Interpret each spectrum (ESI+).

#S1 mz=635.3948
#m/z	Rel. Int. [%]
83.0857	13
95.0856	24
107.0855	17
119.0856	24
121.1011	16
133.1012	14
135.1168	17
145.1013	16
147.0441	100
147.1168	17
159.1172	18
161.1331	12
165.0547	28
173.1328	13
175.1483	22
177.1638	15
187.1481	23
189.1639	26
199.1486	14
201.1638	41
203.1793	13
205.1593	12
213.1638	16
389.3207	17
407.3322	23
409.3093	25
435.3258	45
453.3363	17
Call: Ion C39H55O7+, likely [M+H]+ of C39H54O7; structure open. (p = 0.99). RT = 314 s.
Fragment ions: 83.0857 C6H11+; 95.0856 C7H11+; 107.0855 C8H11+; 119.0856 C9H11+; 121.1011 C9H13+; 133.1012 C10H13+; 135.1168 C10H15+; 145.1013 C11H13+; 147.0441 C9H7O2+; 147.1168 C11H15+; 159.1172 C12H15+; 161.1331 C12H17+; 165.0547 C9H9O3+; 173.1328 C13H17+; 175.1483 C13H19+; 177.1638 C13H21+; 187.1481 C14H19+; 189.1639 C14H21+; 199.1486 C15H19+; 201.1638 C15H21+; 203.1793 C15H23+; 205.1593 C14H21O+; 213.1638 C16H21+; 389.3207 C29H41+; 407.3322 C29H43O+; 409.3093 C28H41O2+; 435.3258 C30H43O2+; 453.3363 C30H45O3+ loss of C9H10O4

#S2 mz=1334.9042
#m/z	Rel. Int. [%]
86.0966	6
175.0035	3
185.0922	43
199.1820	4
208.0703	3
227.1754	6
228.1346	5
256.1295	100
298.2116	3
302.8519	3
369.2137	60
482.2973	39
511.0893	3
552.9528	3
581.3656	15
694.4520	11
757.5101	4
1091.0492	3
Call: Not annotated. RT = 314 s

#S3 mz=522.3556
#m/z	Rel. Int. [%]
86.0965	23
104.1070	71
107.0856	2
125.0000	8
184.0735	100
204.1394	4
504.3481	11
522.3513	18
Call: [M+H]+ of LPC 18:1, C26H52NO7P (rule-based lipid annotation). RT = 315 s.
Fragment ions: 86.0965 C5H12N+; 104.1070 C5H14NO+; 125.0000 C2H6O4P+; 184.0735 C5H15NO4P+; 204.1394 C13H18NO+; 504.3481 C26H51NO6P+ loss of H2O; 522.3513 C26H53NO7P+ precursor

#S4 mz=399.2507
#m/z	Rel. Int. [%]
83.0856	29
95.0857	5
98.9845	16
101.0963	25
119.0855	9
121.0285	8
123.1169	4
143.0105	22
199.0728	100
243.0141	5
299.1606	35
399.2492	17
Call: Formula C18H39O7P, ion [M+H]+. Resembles Tri(butoxyethyl)phosphate (O(CCCC)CCOP(=O)(OCCOCCCC)OCCOCCCC) but not peak for peak; possibly an isomer. Compound class: Organic acids and derivatives > Organic phosphoric acids and derivatives. RT = 317 s.
Fragment ions: 83.0856 C6H11+; 98.9845 H4O4P+; 101.0963 C6H13O+; 143.0105 C2H8O5P+; 199.0728 C6H16O5P+; 299.1606 C12H28O6P+ loss of C6H12O; 399.2492 C18H40O7P+ precursor

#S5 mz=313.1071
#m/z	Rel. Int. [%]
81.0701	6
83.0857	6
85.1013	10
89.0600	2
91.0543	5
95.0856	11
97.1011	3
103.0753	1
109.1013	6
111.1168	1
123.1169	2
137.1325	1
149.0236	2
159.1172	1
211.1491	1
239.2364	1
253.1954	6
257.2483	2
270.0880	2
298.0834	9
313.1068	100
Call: Ion C18H17O5+, likely [M+H]+ of C18H16O5; structure open. (p = 0.89). RT = 319 s.
Fragment ions: 81.0701 C6H9+; 83.0857 C6H11+; 91.0543 C7H7+; 95.0856 C7H11+; 149.0236 C8H5O3+ loss of C10H12O2; 270.0880 C16H14O4+•; 298.0834 C17H14O5+•; 313.1068 C18H17O5+ precursor

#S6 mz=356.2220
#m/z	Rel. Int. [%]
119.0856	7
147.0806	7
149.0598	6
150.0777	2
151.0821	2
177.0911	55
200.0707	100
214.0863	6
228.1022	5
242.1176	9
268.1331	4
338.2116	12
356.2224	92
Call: Ion formula C22H30NO3+; adduct and structure open. Likely class: Pyridines and derivatives. (p = 1.00). RT = 321 s.
Fragment ions: 119.0856 C9H11+; 147.0806 C10H11O+; 149.0598 C9H9O2+; 177.0911 C11H13O2+ loss of C11H17NO; 200.0707 C12H10NO2+ loss of C10H20O; 214.0863 C13H12NO2+ loss of C9H18O; 228.1022 C14H14NO2+ loss of C8H16O; 242.1176 C15H16NO2+ loss of C7H14O; 338.2116 C22H28NO2+ loss of H2O; 356.2224 C22H30NO3+ precursor

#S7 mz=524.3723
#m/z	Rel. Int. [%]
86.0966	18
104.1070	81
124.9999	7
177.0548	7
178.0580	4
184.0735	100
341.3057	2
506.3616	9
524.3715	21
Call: Level 3: LPC 18:0 | C26H54NO7P | [M+H]+. Branching and the place of the chain on the backbone are not determined. RT = 323 s.
Fragment ions: 86.0966 C5H12N+; 104.1070 C5H14NO+; 124.9999 C2H6O4P+; 177.0548 C10H9O3+; 184.0735 C5H15NO4P+; 506.3616 C26H53NO6P+ loss of H2O; 524.3715 C26H55NO7P+ precursor

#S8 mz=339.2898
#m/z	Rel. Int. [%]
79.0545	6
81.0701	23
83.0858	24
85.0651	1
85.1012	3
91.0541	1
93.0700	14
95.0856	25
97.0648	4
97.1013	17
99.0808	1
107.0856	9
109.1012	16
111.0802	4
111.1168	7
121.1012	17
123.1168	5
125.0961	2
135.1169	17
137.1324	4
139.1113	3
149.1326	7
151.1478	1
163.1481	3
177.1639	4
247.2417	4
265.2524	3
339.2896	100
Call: Ion formula C21H39O3+; adduct and structure open. Likely class: Glycerolipids. (p = 1.00). RT = 323 s.
Fragment ions: 79.0545 C6H7+; 81.0701 C6H9+; 83.0858 C6H11+; 85.0651 C5H9O+; 85.1012 C6H13+; 91.0541 C7H7+; 93.0700 C7H9+; 95.0856 C7H11+; 97.0648 C6H9O+; 97.1013 C7H13+; 99.0808 C6H11O+; 107.0856 C8H11+; 109.1012 C8H13+; 111.0802 C7H11O+; 111.1168 C8H15+; 121.1012 C9H13+; 123.1168 C9H15+; 125.0961 C8H13O+; 135.1169 C10H15+; 137.1324 C10H17+; 139.1113 C9H15O+; 149.1326 C11H17+ loss of C10H22O3; 151.1478 C11H19+ loss of C10H20O3; 163.1481 C12H19+ loss of C9H20O3; 177.1639 C13H21+ loss of C8H18O3; 247.2417 C18H31+ loss of C3H8O3; 265.2524 C18H33O+ loss of C3H6O2; 339.2896 C21H39O3+ precursor

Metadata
Source: Cucumis melo
Instrument: Q Exactive
Material: root
Treatment: uninoculated control
Project: bacterized plants
